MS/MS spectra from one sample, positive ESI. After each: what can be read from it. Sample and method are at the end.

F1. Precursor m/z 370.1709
85.0281=42 = C4H5O2+|113.0590=34|127.0748=228 = C7H11O2+|131.0698=236 = C6H11O3+|
145.0855=999 = C7H13O3+|329.8465=20
Ion formula probably C14H28NO10+. Confidence 0.64. RT 7.7 min.

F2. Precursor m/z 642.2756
85.0281=62 = C4H5O2+|91.0538=10|93.0701=14|97.0282=28|
121.0644=56 = C8H9O+|127.0385=36|145.0492=45 = C6H9O4+|149.0594=492 = C9H9O2+|
163.0389=30|167.0703=24|177.0544=136 = C10H9O3+|181.0857=999 = C10H13O3+|
181.1122=14|182.0932=27|191.0701=51 = C11H11O3+|193.0856=134 = C11H13O3+|
209.0805=978 = C11H13O4+|209.1043=20|210.0886=41|223.2410=10|
287.9347=11
Likely formula C30H40O14 ([M+NH4]+, ion C30H44NO14+). Confidence 0.99. RT 7.7 min.

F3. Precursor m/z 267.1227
105.0693=126 = C8H9+|115.0542=53 = C9H7+|132.0561=46|133.0643=158 = C9H9O+|
143.0600=42|146.0359=233 = C9H6O2+•|160.0516=53|161.0595=242 = C10H9O2+|
178.0620=999 = C10H10O3+•|239.0703=184
Likely formula C14H18O5 ([M+H]+, ion C14H19O5+). Confidence 0.71. RT 7.7 min.
Structure candidates for C14H18O5 [M+H]+, most likely first: CCC(=O)OCC=Cc1cc(OC)c(O)c(OC)c1 (in silico) (0.06) | CCOC(=O)C(C)=Cc1cc(OC)c(O)c(OC)c1 (0.04) | COCC=Cc1cc(OC)c(OC(C)=O)c(OC)c1 (in silico) (0.03) | none of these (0.87)

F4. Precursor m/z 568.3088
86.0960=488 = C5H12N+|110.0707=212 = C5H8N3+|143.1176=116 = C7H15N2O+|156.0763=999 = C6H10N3O2+|
169.0604=61 = C7H9N2O3+|195.0281=142 = C9H7O5+|195.0642=58 = C10H11O4+|251.1486=82|
254.1490=146 = C12H20N3O3+|261.7052=51|269.1602=219 = C12H21N4O3+|272.1601=327|
300.1543=210 = C13H22N3O5+
Composition C25H42N7O8+; not identified further. Class: Polypeptides. Confidence 0.98. RT 7.7 min.

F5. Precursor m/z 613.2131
121.0277=45 = C7H5O2+|122.0315=25|141.0543=57 = C7H9O3+|149.0597=404 = C9H9O2+|
153.0546=999 = C8H9O3+|177.0552=86|219.0655=50|271.0979=62|
289.1087=114|302.9300=30
Composition C28H37O15+; not identified further. Class: Flavonoids. Confidence 1.00. RT 7.7 min.

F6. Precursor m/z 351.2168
93.0697=52 = C7H9+|95.0849=57 = C7H11+|104.9637=53|105.0698=67 = C8H9+|
119.0851=82 = C9H11+|121.1003=140 = C9H13+|147.1175=52|155.0848=56 = C12H11+|
157.1010=96 = C12H13+|159.1156=73 = C12H15+|163.1119=72 = C11H15O+|171.1165=56 = C13H15+|
187.1110=64 = C13H15O+|195.1158=88|197.1319=55|199.1477=94 = C15H19+|
209.1311=91|223.1499=69|227.1790=207 = C17H23+|241.1582=52 = C17H21O+|
241.1947=209 = C18H25+|251.1789=340 = C19H23+|269.1899=999 = C19H25O+ loss of CH6O4|287.2005=358 = C19H27O2+ loss of CH2O2 + H2O|
297.1859=68|315.1947=229 = C20H27O3+ loss of 2 H2O|320.7907=57
Likely formula C20H30O5 ([M+H]+, ion C20H31O5+). Confidence 0.96. RT 7.7 min.

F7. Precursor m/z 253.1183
81.0697=69 = C6H9+|91.0538=73 = C7H7+|105.0693=165 = C8H9+|107.0851=74 = C8H11+|
117.0694=82 = C9H9+|119.0489=99 = C8H7O+|119.0849=167 = C9H11+|123.0437=189 = C7H7O2+|
129.0697=72 = C10H9+|131.0848=159 = C10H11+|136.0753=566 = C8H10NO+|143.0850=156 = C11H11+|
145.1008=549 = C11H13+|147.0440=157 = C9H7O2+|147.1163=79 = C11H15+|157.1004=149|
159.1165=172|163.1113=999 = C11H15O+ loss of CH2N2O3|165.0541=234 = C9H9O3+ loss of C3H8N2O|171.0436=64 = C11H7O2+ loss of CH10N2O2|
171.1164=211|173.1320=181|183.1163=70|187.1108=168|
197.1321=142|205.1213=81|211.1478=83|217.1234=69
Likely formula C12H16N2O4 ([M+H]+, ion C12H17N2O4+). Confidence 0.97. RT 7.8 min.
Structure candidates for C12H16N2O4 [M+H]+, most likely first: CC(N)C(=O)NC(Cc1ccc(O)cc1)C(=O)O (0.15) | none of these (0.85)

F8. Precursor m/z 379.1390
111.8612=26|120.0803=45|121.0635=35|151.0747=53 = C9H11O2+|
153.0545=32|157.1022=35|167.0700=120 = C9H11O3+|171.0643=52 = C8H11O4+|
171.1172=40|179.0701=392 = C10H11O3+|181.0494=816 = C9H9O4+|181.0860=83 = C10H13O3+|
207.0651=999 = C11H11O4+|207.0872=52|211.0757=38|213.0905=84 = C14H13O2+|
241.0860=110 = C15H13O3+|269.0792=47 = C16H13O4+|273.1115=82 = C16H17O4+|281.2266=40|
301.1076=121|344.9219=36
Likely formula C19H22O8 ([M+H]+, ion C19H23O8+). Confidence 0.94. RT 7.8 min.
Structure candidates for C19H22O8 [M+H]+, most likely first: COc1cc(C(=O)C(CO)c2cc(OC)c(O)c(OC)c2)cc(OC)c1O (0.18) | COc1cc(C(=O)C(CO)Oc2c(OC)cccc2OC)cc(OC)c1O (0.07) | none of these (0.75)

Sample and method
Mass spectrometer: Orbitrap Fusion
Preparation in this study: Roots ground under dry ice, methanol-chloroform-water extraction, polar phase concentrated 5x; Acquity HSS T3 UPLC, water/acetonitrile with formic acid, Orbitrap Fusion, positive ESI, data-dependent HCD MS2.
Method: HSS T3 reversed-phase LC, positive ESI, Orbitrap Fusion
Run type: pooled QC
Dataset: Sorghum Root Metabolomics
MassIVE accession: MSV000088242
